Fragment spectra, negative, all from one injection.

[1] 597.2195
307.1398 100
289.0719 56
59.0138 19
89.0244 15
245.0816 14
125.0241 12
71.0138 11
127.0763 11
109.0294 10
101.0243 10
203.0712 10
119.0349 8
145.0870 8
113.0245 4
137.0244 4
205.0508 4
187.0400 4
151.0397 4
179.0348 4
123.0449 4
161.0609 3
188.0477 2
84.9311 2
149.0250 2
Ion formula C28H37O14-; adduct and structure open. Collision energy 27.5.
Peak formulas, by exact mass: 59.0138 C2H3O2-; 71.0138 C3H3O2-; 89.0244 C3H5O3-; 101.0243 C4H5O3-; 109.0294 C6H5O2-; 113.0245 C5H5O3-; 119.0349 C4H7O4-; 125.0241 C6H5O3-; 127.0763 C7H11O2-; 137.0244 C7H5O3-; 145.0870 C7H13O3-; 203.0712 C12H11O3-; 205.0508 C11H9O4-; 245.0816 C14H13O4-; 289.0719 C15H13O6-; 307.1398 C13H23O8-

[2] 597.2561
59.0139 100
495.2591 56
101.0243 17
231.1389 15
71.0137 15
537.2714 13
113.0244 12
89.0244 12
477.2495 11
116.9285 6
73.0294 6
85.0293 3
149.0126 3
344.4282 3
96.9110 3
Best ion formula, uncertain: C29H41O13-. Collision energy 27.5.
Peak formulas, by exact mass: 59.0139 C2H3O2-; 71.0137 C3H3O2-; 73.0294 C3H5O2-; 89.0244 C3H5O3-; 101.0243 C4H5O3-; 113.0244 C5H5O3-; 231.1389 C15H19O2-; 477.2495 C26H37O8-; 495.2591 C26H39O9-

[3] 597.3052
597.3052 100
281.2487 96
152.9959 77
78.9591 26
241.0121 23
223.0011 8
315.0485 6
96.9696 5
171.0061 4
Lipid: LPI 18:1 (C27H51O12P, [M-H]-). Collision energy 27.5.
Peak formulas, by exact mass: 78.9591 O3P-; 96.9696 H2O4P-; 152.9959 C3H6O5P-; 171.0061 C3H8O6P-; 223.0011 C6H8O7P-; 241.0121 C6H10O8P-; 281.2487 C18H33O2-; 315.0485 C9H16O10P-; 597.3052 C27H50O12P- precursor

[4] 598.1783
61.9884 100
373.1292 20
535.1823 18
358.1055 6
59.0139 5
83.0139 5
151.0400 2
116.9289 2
Level 4: C26H32NO15-. Collision energy 27.5.
Peak formulas, by exact mass: 59.0139 C2H3O2-; 83.0139 C4H3O2-; 373.1292 C20H21O7-

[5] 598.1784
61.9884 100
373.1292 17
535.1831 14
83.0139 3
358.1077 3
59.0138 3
Formula only (level 4): ion C26H32NO15-; adduct uncertain. Collision energy 27.5.
Peak formulas, by exact mass: 373.1292 C20H21O7-

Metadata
Source given for the study: Taxus wallichiana var. chinensis
Mass spectrometer: Q Exactive
Title: Reference metabolome of Taxus wallichiana var. chinensis, several tissues, redundant spectra removed
